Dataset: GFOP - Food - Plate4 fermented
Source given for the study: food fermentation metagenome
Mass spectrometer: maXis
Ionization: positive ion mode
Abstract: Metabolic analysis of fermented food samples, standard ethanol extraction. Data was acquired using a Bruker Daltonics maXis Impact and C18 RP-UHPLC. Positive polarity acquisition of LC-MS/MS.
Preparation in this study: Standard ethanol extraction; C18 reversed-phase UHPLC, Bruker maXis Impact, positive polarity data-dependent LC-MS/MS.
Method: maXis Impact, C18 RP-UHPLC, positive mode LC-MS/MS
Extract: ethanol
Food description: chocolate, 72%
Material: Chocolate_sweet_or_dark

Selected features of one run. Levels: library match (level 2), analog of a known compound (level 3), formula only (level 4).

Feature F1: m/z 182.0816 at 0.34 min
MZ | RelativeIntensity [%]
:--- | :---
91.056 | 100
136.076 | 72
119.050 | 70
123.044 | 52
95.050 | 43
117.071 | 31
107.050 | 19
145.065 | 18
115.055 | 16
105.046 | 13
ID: Ion formula C9H12NO3+; adduct and structure open. This ion alone may not settle the call. Estimated probability 0.97.
Peak formulas, by exact mass: 91.056 C7H7+ loss of C2H5NO3; 95.050 C6H7O+ loss of C3H5NO2; 107.050 C7H7O+ loss of C2H5NO2; 119.050 C8H7O+ loss of CH5NO2; 123.044 C7H7O2+ loss of C2H5NO

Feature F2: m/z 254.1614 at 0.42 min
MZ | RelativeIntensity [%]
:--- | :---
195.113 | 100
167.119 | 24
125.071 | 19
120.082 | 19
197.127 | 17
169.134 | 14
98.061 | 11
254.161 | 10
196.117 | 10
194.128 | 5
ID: Ion formula C11H20N5O2+; adduct and structure open. Class: Carboxylic acids and derivatives. Estimated probability 1.00.
Peak formulas, by exact mass: 98.061 C5H8NO+ loss of C6H12N4O; 120.082 C8H10N+ loss of C3H10N4O2; 125.071 C6H9N2O+ loss of C5H11N3O; 167.119 C9H15N2O+ loss of C2H5N3O; 169.134 C9H17N2O+ loss of C2H3N3O; 195.113 C10H15N2O2+ loss of CH5N3; 197.127 C8H15N5O+•; 254.161 C11H20N5O2+ precursor

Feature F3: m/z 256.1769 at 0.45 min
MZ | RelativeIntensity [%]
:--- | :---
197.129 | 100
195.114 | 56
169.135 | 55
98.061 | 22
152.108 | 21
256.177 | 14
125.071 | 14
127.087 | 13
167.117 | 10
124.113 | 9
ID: Likely formula C11H21N5O2 ([M+H]+, ion C11H22N5O2+). Class: Carboxylic acids and derivatives. Estimated probability 0.97.
Peak formulas, by exact mass: 98.061 C5H8NO+ loss of C6H14N4O; 124.113 C8H14N+ loss of C3H8N4O2; 125.071 C6H9N2O+ loss of C5H13N3O; 127.087 C6H11N2O+ loss of C5H11N3O; 152.108 C9H14NO+ loss of C2H8N4O; 167.117 C7H13N5+•; 169.135 C9H17N2O+ loss of C2H5N3O; 195.114 C10H15N2O2+ loss of CH7N3; 197.129 C10H17N2O2+ loss of CH5N3; 256.177 C11H22N5O2+ precursor
Structure candidates for C11H21N5O2 [M+H]+, most likely first: CC(C)C1NC(=O)C(CCCNC(=N)N)NC1=O (in silico) 17%; other 83%

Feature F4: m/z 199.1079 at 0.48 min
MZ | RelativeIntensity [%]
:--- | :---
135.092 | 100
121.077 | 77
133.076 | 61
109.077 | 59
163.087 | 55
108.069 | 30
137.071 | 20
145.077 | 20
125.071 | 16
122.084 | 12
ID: Likely formula C9H14N2O3 ([M+H]+, ion C9H15N2O3+). Class: Diazines. Estimated probability 1.00.
Peak formulas, by exact mass: 108.069 C6H8N2+•; 109.077 C6H9N2+ loss of C3H6O3; 121.077 C7H9N2+ loss of C2H6O3; 122.084 C7H10N2+•; 125.071 C6H9N2O+ loss of C3H6O2; 133.076 C8H9N2+ loss of CH6O3; 135.092 C8H11N2+ loss of CH2O2 + H2O; 137.071 C7H9N2O+ loss of C2H6O2; 145.077 C9H9N2+ loss of 3 H2O; 163.087 C9H11N2O+ loss of 2 H2O
Structure candidates for C9H14N2O3 [M+H]+, most likely first: 2-Methyl-3-(2',3',4'-trihydroxybutyl)pyrazine, Cc1nccnc1CC(O)C(O)CO 36%; 4-(6-methylpyrazin-2-yl)butane-1,2,3-triol, Cc1cncc(CC(O)C(O)CO)n1 17%; other 47%

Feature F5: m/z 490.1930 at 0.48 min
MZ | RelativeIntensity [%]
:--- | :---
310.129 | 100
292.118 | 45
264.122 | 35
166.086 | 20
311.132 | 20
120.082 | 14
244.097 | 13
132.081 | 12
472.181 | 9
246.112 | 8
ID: Likely formula C21H31NO12 ([M+H]+, ion C21H32NO12+). Class: Carboxylic acids and derivatives. Estimated probability 0.99.
Peak formulas, by exact mass: 120.082 C8H10N+; 132.081 C9H10N+; 310.129 C15H20NO6+ loss of C6H12O6
Structure candidates for C21H31NO12 [M+H]+, most likely first: O=C(O)C(Cc1ccccc1)NCC1(O)OCC(O)C(OC2OC(CO)C(O)C(O)C2O)C1O 24%; O=C(O)C(Cc1ccccc1)NCC1(O)OC(CO)C(OC2OC(CO)C(O)C(O)C2O)C1O (in silico) 6%; other 70%

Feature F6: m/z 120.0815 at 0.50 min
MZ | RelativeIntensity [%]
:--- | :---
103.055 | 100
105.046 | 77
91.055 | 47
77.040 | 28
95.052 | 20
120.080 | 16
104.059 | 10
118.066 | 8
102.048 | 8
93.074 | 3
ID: Ion formula C8H10N+; adduct and structure open. Possibly formed in the source. Estimated probability 1.00.
Peak formulas, by exact mass: 91.055 C7H7+ loss of CH3N; 103.055 C8H7+ loss of NH3; 120.080 C8H10N+ precursor

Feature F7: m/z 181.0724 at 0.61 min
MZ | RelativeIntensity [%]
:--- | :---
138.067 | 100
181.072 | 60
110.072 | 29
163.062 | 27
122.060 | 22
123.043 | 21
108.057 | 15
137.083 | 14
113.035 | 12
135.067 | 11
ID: Level 2: Theobromine | C7H8N4O2 | [M+H]+ | O=c1[nH]c(=O)c2c(ncn2C)n1C. Compound class: Organoheterocyclic compounds / Imidazopyrimidines.
Peak formulas, by exact mass: 108.057 C5H6N3+ loss of C2H3NO2; 110.072 C5H8N3+ loss of C2HNO2; 113.035 C4H5N2O2+ loss of C3H4N2; 122.060 C5H6N4+•; 123.043 C5H5N3O+•; 135.067 C6H7N4+ loss of CH2O2; 137.083 C6H9N4+ loss of CO2; 138.067 C6H8N3O+ loss of HNCO; 163.062 C7H7N4O+ loss of H2O; 181.072 C7H9N4O2+ precursor

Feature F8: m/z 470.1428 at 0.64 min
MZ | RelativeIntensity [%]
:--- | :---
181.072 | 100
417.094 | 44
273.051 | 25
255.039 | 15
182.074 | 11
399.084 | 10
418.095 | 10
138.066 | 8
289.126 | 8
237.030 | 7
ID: Not annotated.

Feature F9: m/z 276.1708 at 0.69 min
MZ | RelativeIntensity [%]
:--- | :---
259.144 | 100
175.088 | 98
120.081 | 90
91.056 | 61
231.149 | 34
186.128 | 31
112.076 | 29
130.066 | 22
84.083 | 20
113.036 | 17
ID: Ion formula C15H22N3O2+; adduct and structure open. Class: Carboxylic acids and derivatives. Estimated probability 1.00.
Peak formulas, by exact mass: 91.056 C7H7+ loss of C8H15N3O2; 112.076 C6H10NO+ loss of C9H12N2O; 120.081 C8H10N+ loss of C7H12N2O2; 130.066 C9H8N+ loss of C6H14N2O2; 175.088 C10H11N2O+ loss of C5H11NO; 186.128 C13H16N+ loss of C2H6N2O2; 259.144 C15H19N2O2+ loss of NH3
Structure candidates for C15H21N3O2 [M+H]+, most likely first: 3-(4-aminobutyl)-6-benzylpiperazine-2,5-dione, NCCCCC1NC(=O)C(Cc2ccccc2)NC1=O 41%; other 59%

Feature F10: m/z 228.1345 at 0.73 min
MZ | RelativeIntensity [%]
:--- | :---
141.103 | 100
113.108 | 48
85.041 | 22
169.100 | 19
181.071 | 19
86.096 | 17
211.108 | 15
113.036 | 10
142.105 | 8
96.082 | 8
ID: Likely formula C10H17N3O3 ([M+H]+, ion C10H18N3O3+). Class: Carboxylic acids and derivatives. Estimated probability 0.95.
Peak formulas, by exact mass: 86.096 C5H12N+ loss of C5H6N2O3; 96.082 C6H10N+ loss of C4H8N2O3; 113.108 C6H13N2+ loss of C4H5NO3; 141.103 C7H13N2O+ loss of C3H5NO2; 211.108 C10H15N2O3+ loss of NH3
Structure candidates for C10H17N3O3 [M+H]+, most likely first: Cordycedipeptide A, CCC(C)C1NC(=O)C(CC(N)=O)NC1=O 38%; CC(C)CC1NC(=O)C(CC(N)=O)NC1=O 18%; other 44%

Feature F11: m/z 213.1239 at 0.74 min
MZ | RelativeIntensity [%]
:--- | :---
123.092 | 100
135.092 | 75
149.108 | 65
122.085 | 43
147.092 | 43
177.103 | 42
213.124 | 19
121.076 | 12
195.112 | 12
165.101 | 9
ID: Ion formula C10H17N2O3+; adduct and structure open. Class: Diazines. Estimated probability 1.00.
Peak formulas, by exact mass: 121.076 C7H9N2+ loss of C3H8O3; 122.085 C7H10N2+•; 123.092 C7H11N2+ loss of C3H6O3; 135.092 C8H11N2+ loss of C2H6O3; 147.092 C9H11N2+ loss of CH6O3; 149.108 C9H13N2+ loss of CH2O2 + H2O; 177.103 C10H13N2O+ loss of 2 H2O; 213.124 C10H17N2O3+ precursor

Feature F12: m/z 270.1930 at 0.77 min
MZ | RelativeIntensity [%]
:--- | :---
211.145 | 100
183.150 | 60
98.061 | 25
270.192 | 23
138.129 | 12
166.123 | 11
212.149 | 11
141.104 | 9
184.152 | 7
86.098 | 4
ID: Likely formula C12H23N5O2 ([M+H]+, ion C12H24N5O2+). Class: Carboxylic acids and derivatives. Estimated probability 0.97.
Peak formulas, by exact mass: 98.061 C5H8NO+ loss of C7H16N4O; 138.129 C9H16N+ loss of C3H8N4O2; 141.104 C7H13N2O+ loss of C5H11N3O; 166.123 C10H16NO+ loss of C2H8N4O; 183.150 C10H19N2O+ loss of C2H5N3O; 211.145 C11H19N2O2+ loss of CH5N3; 270.192 C12H24N5O2+ precursor
Structure candidates for C12H23N5O2 [M+H]+, most likely first: cyclo(L-Leu-Arg), CC(C)CC1NC(=O)C(CCCNC(=N)N)NC1=O 44%; CCC(C)C1NC(=O)C(CCCNC(=N)N)NC1=O (in silico) 7%; other 49%

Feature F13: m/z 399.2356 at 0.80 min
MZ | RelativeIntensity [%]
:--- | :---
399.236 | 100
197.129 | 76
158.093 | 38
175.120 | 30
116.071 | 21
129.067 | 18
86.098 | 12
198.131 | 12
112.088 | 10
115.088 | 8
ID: Likely formula C17H30N6O5 ([M+H]+, ion C17H31N6O5+). Class: Polypeptides. Estimated probability 0.97.
Peak formulas, by exact mass: 112.088 C5H10N3+; 115.088 C5H11N2O+; 116.071 C5H10NO2+; 129.067 C5H9N2O2+; 158.093 C6H12N3O2+; 175.120 C6H15N4O2+; 197.129 C10H17N2O2+; 399.236 C17H31N6O5+ precursor
Structure candidates for C17H30N6O5 [M+H]+, most likely first: CC(C)CC(NC(=O)C1CCC(=O)N1)C(=O)NC(CCCN=C(N)N)C(=O)O 45%; Pyroglutamylisoleucylarginine, CCC(C)C(NC(=O)C1CCC(=O)N1)C(=O)NC(CCCN=C(N)N)C(=O)O 12%; other 43%

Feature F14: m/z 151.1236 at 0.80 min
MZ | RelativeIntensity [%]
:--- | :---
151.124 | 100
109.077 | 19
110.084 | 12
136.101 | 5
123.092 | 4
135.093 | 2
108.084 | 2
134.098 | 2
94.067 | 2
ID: Ion formula C9H15N2+; adduct and structure open. Estimated probability 0.99.
Peak formulas, by exact mass: 109.077 C6H9N2+ loss of C3H6; 123.092 C7H11N2+ loss of C2H4; 135.093 C8H11N2+ loss of CH4; 151.124 C9H15N2+ precursor

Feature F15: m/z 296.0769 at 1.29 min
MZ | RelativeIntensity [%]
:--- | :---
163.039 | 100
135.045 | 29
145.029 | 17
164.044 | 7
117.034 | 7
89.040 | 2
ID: Ion formula C13H14NO7+; adduct and structure open. Class: Carboxylic acids and derivatives. Estimated probability 1.00.
Peak formulas, by exact mass: 117.034 C8H5O+ loss of C5H9NO6; 135.045 C8H7O2+ loss of C5H7NO5; 145.029 C9H5O2+ loss of C4H9NO5; 163.039 C9H7O3+ loss of C4H7NO4

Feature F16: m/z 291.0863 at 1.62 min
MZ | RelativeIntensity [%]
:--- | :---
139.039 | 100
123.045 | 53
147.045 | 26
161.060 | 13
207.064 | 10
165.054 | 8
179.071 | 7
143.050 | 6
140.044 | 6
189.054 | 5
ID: [M+H]+ of epicatechin (C15H14O6); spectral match. Oc1cc(O)c2c(c1)OC(c1ccc(O)c(O)c1)C(O)C2 Ambiguous: 3`,4,4`,5,7-Pentahydroxyflavan (Oc1cc(O)c2c(c1)OC(c1ccc(O)c(O)c1)CC2O) fits too. (Flavonoids).
Peak formulas, by exact mass: 123.045 C7H7O2+ loss of C8H8O4; 139.039 C7H7O3+ loss of C8H8O3; 143.050 C10H7O+ loss of C5H8O5; 147.045 C9H7O2+ loss of C6H8O4; 161.060 C10H9O2+ loss of C5H6O4; 179.071 C10H11O3+ loss of C5H4O3

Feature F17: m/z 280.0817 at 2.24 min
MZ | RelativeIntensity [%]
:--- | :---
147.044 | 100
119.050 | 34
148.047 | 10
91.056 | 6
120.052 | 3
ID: Ion formula C13H14NO6+; adduct and structure open. Class: Carboxylic acids and derivatives. Estimated probability 0.99.
Peak formulas, by exact mass: 119.050 C8H7O+ loss of C5H7NO5; 147.044 C9H7O2+ loss of C4H7NO4

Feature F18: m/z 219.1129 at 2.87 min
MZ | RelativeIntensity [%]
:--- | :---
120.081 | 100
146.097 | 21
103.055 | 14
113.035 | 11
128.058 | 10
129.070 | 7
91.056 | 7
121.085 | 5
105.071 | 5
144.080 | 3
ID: Likely formula C12H14N2O2 ([M+H]+, ion C12H15N2O2+). Class: Carboxylic acids and derivatives. Estimated probability 0.99.
Peak formulas, by exact mass: 103.055 C8H7+ loss of C4H8N2O2; 105.071 C8H9+ loss of C4H6N2O2; 113.035 C4H5N2O2+ loss of C8H10; 120.081 C8H10N+ loss of C4H5NO2; 129.070 C10H9+ loss of C2H6N2O2; 146.097 C10H12N+ loss of C2H3NO2
Structure candidates for C12H14N2O2 [M+H]+, most likely first: Cyclo(L-Phe-Ala), CC1NC(=O)C(Cc2ccccc2)NC1=O 45%; other 55%

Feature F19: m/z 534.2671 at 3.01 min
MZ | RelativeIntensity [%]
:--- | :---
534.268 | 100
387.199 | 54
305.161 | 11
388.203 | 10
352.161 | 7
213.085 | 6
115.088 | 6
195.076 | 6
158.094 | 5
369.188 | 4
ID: Likely formula C24H35N7O7 ([M+H]+, ion C24H36N7O7+). Estimated probability 0.91.
Peak formulas, by exact mass: 115.088 C5H11N2O+; 158.094 C6H12N3O2+; 195.076 C7H9N5O2+•; 305.161 C14H25O7+; 387.199 C15H27N6O6+ loss of C9H9NO; 534.268 C24H36N7O7+ precursor
Structure candidates for C24H35N7O7 [M+H]+, most likely first: CC(O)C(NC(=O)C1CCC(=O)N1)C(=O)NC(CCCNC(=N)N)C(=O)NC(Cc1ccccc1)C(=O)O (in silico) 17%; other 83%

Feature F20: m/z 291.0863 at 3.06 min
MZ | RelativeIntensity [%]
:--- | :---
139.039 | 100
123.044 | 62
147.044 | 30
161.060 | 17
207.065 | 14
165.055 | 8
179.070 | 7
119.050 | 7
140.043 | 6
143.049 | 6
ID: Neutral formula C15H14O6 ([M+H]+); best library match epicatechin, SMILES Oc1cc(O)c2c(c1)OC(c1ccc(O)c(O)c1)C(O)C2. The spectrum does not separate it from 3`,4,4`,5,7-Pentahydroxyflavan (Oc1cc(O)c2c(c1)OC(c1ccc(O)c(O)c1)CC2O). Belongs to Phenylpropanoids and polyketides > Flavonoids.
Peak formulas, by exact mass: 119.050 C8H7O+ loss of C7H8O5; 123.044 C7H7O2+ loss of C8H8O4; 139.039 C7H7O3+ loss of C8H8O3; 143.049 C10H7O+ loss of C5H8O5; 147.044 C9H7O2+ loss of C6H8O4; 161.060 C10H9O2+ loss of C5H6O4; 165.055 C9H9O3+ loss of C6H6O3; 179.070 C10H11O3+ loss of C5H4O3

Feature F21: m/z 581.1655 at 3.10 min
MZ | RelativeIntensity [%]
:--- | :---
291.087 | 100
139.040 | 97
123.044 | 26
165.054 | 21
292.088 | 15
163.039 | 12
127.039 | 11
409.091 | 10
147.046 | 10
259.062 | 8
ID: Ion formula C30H29O12+; adduct and structure open. Class: Flavonoids. Estimated probability 1.00.
Peak formulas, by exact mass: 123.044 C7H7O2+; 127.039 C6H7O3+; 139.040 C7H7O3+; 163.039 C9H7O3+; 259.062 C14H11O5+; 291.087 C15H15O6+

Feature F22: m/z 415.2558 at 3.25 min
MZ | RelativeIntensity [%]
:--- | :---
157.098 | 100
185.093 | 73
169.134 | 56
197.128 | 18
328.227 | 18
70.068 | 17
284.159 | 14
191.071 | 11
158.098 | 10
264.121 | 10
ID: Likely formula C19H34N4O6 ([M+H]+, ion C19H35N4O6+). Class: Polypeptides. Estimated probability 0.99.
Peak formulas, by exact mass: 157.098 C7H13N2O2+; 158.098 C11H12N+; 169.134 C9H17N2O+; 185.093 C8H13N2O3+; 191.071 C11H11O3+; 264.121 C9H18N3O6+ loss of C10H17N
Structure candidates for C19H34N4O6 [M+H]+, most likely first: CC(C)CC(NC(=O)C(NC(=O)C1CCCN1C(=O)C(N)CO)C(C)C)C(=O)O (in silico) 9%; CCC(C)C(NC(=O)C(NC(=O)C1CCCN1C(=O)C(N)CO)C(C)C)C(=O)O (in silico) 4%; other 87%

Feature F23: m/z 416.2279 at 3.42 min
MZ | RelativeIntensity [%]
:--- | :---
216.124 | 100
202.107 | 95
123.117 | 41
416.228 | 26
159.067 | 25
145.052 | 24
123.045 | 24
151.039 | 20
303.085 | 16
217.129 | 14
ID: Likely formula C20H33NO8 ([M+H]+, ion C20H34NO8+). Estimated probability 0.93.
Peak formulas, by exact mass: 123.045 C7H7O2+; 123.117 C9H15+; 145.052 C9H7NO+•; 151.039 C8H7O3+; 159.067 C7H11O4+; 216.124 C10H18NO4+; 416.228 C20H34NO8+ precursor
Structure candidates for C20H33NO8 [M+H]+, most likely first: COC(=O)CCC(=O)OCCN1C(C)(C)CC(OC(=O)CCC(=O)O)CC1(C)C (in silico) 17%; other 83%

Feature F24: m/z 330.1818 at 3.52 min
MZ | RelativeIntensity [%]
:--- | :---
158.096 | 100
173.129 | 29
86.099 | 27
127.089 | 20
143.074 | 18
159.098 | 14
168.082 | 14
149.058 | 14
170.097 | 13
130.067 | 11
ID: Likely formula C18H23N3O3 ([M+H]+, ion C18H24N3O3+). Class: Harmala alkaloids. Estimated probability 0.98.
Peak formulas, by exact mass: 130.067 C9H8N+; 143.074 C10H9N+•; 149.058 C7H7N3O+•; 158.096 C11H12N+ loss of C7H12N2O3; 168.082 C12H10N+ loss of C6H14N2O3; 170.097 C12H12N+ loss of C6H12N2O3; 173.129 C8H17N2O2+ loss of C10H7NO
Structure candidates for C18H23N3O3 [M+H]+, most likely first: CC1NC(C(=O)NC(C(=O)O)C(C)C)Cc2c1[nH]c1ccccc21 (in silico) 22%; other 78%

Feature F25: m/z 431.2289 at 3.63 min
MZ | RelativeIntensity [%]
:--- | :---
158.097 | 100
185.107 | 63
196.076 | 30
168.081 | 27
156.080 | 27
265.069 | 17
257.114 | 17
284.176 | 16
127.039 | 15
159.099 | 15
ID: Likely formula C22H30N4O5 ([M+H]+, ion C22H31N4O5+). Estimated probability 0.92.
Peak formulas, by exact mass: 127.039 C6H7O3+; 158.097 C11H12N+; 168.081 C12H10N+; 185.107 C12H13N2+; 196.076 C13H10NO+; 257.114 C11H17N2O5+ loss of C11H14N2; 284.176 C17H22N3O+ loss of C5H9NO4
Structure candidates for C22H30N4O5 [M+H]+, most likely first: CC1NC(C(=O)NC(C(=O)NC(C(=O)O)C(C)O)C(C)C)Cc2c1[nH]c1ccccc21 (in silico) 22%; other 78%

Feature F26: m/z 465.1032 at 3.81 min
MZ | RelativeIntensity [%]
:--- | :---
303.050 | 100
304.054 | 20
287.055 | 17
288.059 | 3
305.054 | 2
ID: Ion formula C21H21O12+; adduct and structure open. Class: Flavonoids. Estimated probability 1.00.
Peak formulas, by exact mass: 303.050 C15H11O7+ loss of C6H10O5

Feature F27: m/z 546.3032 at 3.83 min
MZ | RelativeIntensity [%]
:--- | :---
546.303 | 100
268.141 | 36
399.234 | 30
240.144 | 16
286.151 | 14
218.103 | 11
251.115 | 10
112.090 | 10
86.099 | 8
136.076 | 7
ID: Likely formula C26H39N7O6 ([M+H]+, ion C26H40N7O6+). Class: Polypeptides. Estimated probability 0.95.
Peak formulas, by exact mass: 136.076 C8H10NO+; 218.103 C9H16NO5+; 251.115 C11H15N4O3+; 268.141 C11H18N5O3+; 286.151 C11H20N5O4+; 546.303 C26H40N7O6+ precursor
Structure candidates for C26H39N7O6 [M+H]+, most likely first: CC(C)CC(NC(=O)C(CCCNC(=N)N)NC(=O)C1CCC(=O)N1)C(=O)NC(Cc1ccccc1)C(=O)O (in silico) 9%; CCC(C)C(NC(=O)C(CCCNC(=N)N)NC(=O)C1CCC(=O)N1)C(=O)NC(Cc1ccccc1)C(=O)O (in silico) 8%; other 83%

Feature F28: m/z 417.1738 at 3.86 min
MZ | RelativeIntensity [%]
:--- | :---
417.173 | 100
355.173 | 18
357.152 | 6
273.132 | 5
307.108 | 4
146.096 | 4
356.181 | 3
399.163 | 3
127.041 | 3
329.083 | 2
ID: Likely formula C17H30O10 ([M+Na]+, ion C17H30NaO10+). This ion alone may not settle the call. Estimated probability 0.91.
Peak formulas, by exact mass: 273.132 C11H22NaO6+ loss of C6H8O4; 355.173 C16H28NaO7+ loss of CH2O3; 399.163 C17H28NaO9+ loss of H2O; 417.173 C17H30NaO10+ precursor

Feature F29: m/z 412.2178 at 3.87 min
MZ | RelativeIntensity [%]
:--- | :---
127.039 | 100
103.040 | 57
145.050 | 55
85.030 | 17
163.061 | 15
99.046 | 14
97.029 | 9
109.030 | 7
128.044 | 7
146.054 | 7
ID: Likely formula C17H30O10 ([M+NH4]+, ion C17H34NO10+). Class: Saccharolipids. Estimated probability 0.98.
Peak formulas, by exact mass: 97.029 C5H5O2+; 103.040 C4H7O3+; 127.039 C6H7O3+; 145.050 C6H9O4+; 163.061 C6H11O5+
Structure candidates for C17H30O10 [M+NH4]+, most likely first: CCCC(C)OC1OC(COC(=O)CC(C)(O)CC(=O)O)C(O)C(O)C1O 24%; CC(C)CCOC1OC(COC(=O)CC(C)(O)CC(=O)O)C(O)C(O)C1O (in silico) 3%; other 73%

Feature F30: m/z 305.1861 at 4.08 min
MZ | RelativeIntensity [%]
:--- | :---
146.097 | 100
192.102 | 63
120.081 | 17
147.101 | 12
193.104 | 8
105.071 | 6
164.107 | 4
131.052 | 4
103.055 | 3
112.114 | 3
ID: Likely formula C17H24N2O3 ([M+H]+, ion C17H25N2O3+). Class: Carboxylic acids and derivatives. Estimated probability 0.94.
Peak formulas, by exact mass: 105.071 C8H9+; 120.081 C8H10N+ loss of C9H15NO3; 146.097 C10H12N+ loss of C7H13NO3; 164.107 C10H14NO+ loss of C7H11NO2; 192.102 C11H14NO2+ loss of C6H11NO
Structure candidates for C17H24N2O3 [M+H]+, most likely first: CC(NC(Cc1ccccc1)C(=O)O)C(=O)NC1CCCC1 (in silico) 18%; other 82%

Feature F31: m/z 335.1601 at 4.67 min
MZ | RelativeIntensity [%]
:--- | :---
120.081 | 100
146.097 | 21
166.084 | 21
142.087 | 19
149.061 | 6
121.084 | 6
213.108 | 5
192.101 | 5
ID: Likely formula C17H22N2O5 ([M+H]+, ion C17H23N2O5+). Class: Carboxylic acids and derivatives. Estimated probability 0.97.
Peak formulas, by exact mass: 120.081 C8H10N+; 142.087 C7H12NO2+ loss of C10H11NO3; 146.097 C10H12N+ loss of C7H11NO5; 149.061 C9H9O2+ loss of C8H14N2O3
Structure candidates for C17H22N2O5 [M+H]+, most likely first: CC(=O)C(=O)NC(C(=O)NC(Cc1ccccc1)C(=O)O)C(C)C (in silico) 20%; other 80%

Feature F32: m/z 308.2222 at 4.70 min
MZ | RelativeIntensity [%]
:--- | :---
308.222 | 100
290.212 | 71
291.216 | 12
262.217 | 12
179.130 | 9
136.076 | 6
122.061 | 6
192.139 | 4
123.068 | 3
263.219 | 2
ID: Likely formula C18H29NO3 ([M+H]+, ion C18H30NO3+). Class: Pyridines and derivatives. Estimated probability 1.00.
Peak formulas, by exact mass: 122.061 C7H8NO+ loss of C11H22O2; 136.076 C8H10NO+ loss of C10H20O2; 192.139 C12H18NO+ loss of C6H12O2; 262.217 C17H28NO+ loss of CH2O2; 290.212 C18H28NO2+ loss of H2O; 308.222 C18H30NO3+ precursor

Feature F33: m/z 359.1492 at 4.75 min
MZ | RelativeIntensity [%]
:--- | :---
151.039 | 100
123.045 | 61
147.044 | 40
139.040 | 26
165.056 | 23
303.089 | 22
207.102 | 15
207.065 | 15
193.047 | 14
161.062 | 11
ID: Likely formula C20H22O6 ([M+H]+, ion C20H23O6+). Estimated probability 0.94.
Peak formulas, by exact mass: 123.045 C7H7O2+; 139.040 C7H7O3+; 147.044 C9H7O2+; 151.039 C8H7O3+; 207.102 C12H15O3+ loss of C8H8O3; 303.089 C16H15O6+ loss of C4H8
Structure candidates for C20H22O6 [M+H]+, most likely first: 8-Prenylcatechin, CC(C)=CCc1c(O)cc(O)c2c1OC(c1ccc(O)c(O)c1)C(O)C2 8%; 6-Prenylcatechin, CC(C)=CCc1c(O)cc2c(c1O)CC(O)C(c1ccc(O)c(O)c1)O2 4%; other 88%

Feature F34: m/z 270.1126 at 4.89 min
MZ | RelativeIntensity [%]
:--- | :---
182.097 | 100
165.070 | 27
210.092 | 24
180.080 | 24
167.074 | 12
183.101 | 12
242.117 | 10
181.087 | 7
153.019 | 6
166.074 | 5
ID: Likely formula C16H15NO3 ([M+H]+, ion C16H16NO3+). Estimated probability 0.95.
Peak formulas, by exact mass: 165.070 C13H9+ loss of C3H7NO3; 167.074 C12H9N+•; 181.087 C10H13O3+ loss of C6H3N; 182.097 C13H12N+ loss of C3H4O3; 210.092 C14H12NO+ loss of C2H4O2

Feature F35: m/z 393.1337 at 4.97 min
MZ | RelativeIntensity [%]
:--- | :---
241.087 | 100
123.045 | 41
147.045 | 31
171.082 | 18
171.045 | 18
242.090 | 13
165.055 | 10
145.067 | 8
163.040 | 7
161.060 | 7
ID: Likely formula C23H20O6 ([M+H]+, ion C23H21O6+). Estimated probability 0.97.
Peak formulas, by exact mass: 123.045 C7H7O2+; 147.045 C9H7O2+; 161.060 C10H9O2+; 163.040 C9H7O3+; 165.055 C9H9O3+; 171.045 C11H7O2+; 171.082 C12H11O+; 241.087 C15H13O3+ loss of C8H8O3
Structure candidates for C23H20O6 [M+H]+, most likely first: Oc1ccc(C2Oc3c(C=Cc4ccccc4)c(O)cc(O)c3CC2O)cc1O (in silico) 17%; other 83%

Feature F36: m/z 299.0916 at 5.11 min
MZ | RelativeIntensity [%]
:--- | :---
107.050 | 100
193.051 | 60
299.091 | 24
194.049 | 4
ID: Likely formula C17H14O5 ([M+H]+, ion C17H15O5+). Class: Benzopyrans. Estimated probability 1.00.
Peak formulas, by exact mass: 107.050 C7H7O+ loss of C10H8O4; 193.051 C10H9O4+ loss of C7H6O; 299.091 C17H15O5+ precursor

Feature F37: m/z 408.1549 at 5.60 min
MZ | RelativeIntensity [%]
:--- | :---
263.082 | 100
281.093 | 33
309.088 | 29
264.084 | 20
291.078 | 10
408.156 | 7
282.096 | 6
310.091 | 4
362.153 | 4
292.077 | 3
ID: Likely formula C22H21N3O5 ([M+H]+, ion C22H22N3O5+). Estimated probability 0.93.
Peak formulas, by exact mass: 263.082 C16H11N2O2+ loss of C6H11NO3; 281.093 C16H13N2O3+ loss of C6H9NO2; 291.078 C17H11N2O3+ loss of C5H11NO2; 309.088 C17H13N2O4+ loss of C5H9NO; 408.156 C22H22N3O5+ precursor
Structure candidates for C22H21N3O5 [M+H]+, most likely first: CC(C)C(NC(=O)c1cc2c([nH]c3ccccc32)c(-c2ccc(CO)o2)n1)C(=O)O (in silico) 23%; other 77%

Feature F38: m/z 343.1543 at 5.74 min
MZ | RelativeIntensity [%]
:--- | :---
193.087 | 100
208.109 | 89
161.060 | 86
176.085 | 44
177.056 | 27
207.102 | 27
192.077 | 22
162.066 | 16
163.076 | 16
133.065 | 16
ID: Ion formula C20H23O5+; adduct and structure open. Estimated probability 0.98.
Peak formulas, by exact mass: 133.065 C9H9O+; 161.060 C10H9O2+ loss of C10H14O3; 163.076 C10H11O2+ loss of C10H12O3; 176.085 C11H12O2+•; 177.056 C10H9O3+ loss of C10H14O2; 193.087 C11H13O3+ loss of C9H10O2; 207.102 C12H15O3+ loss of C8H8O2; 208.109 C12H16O3+•
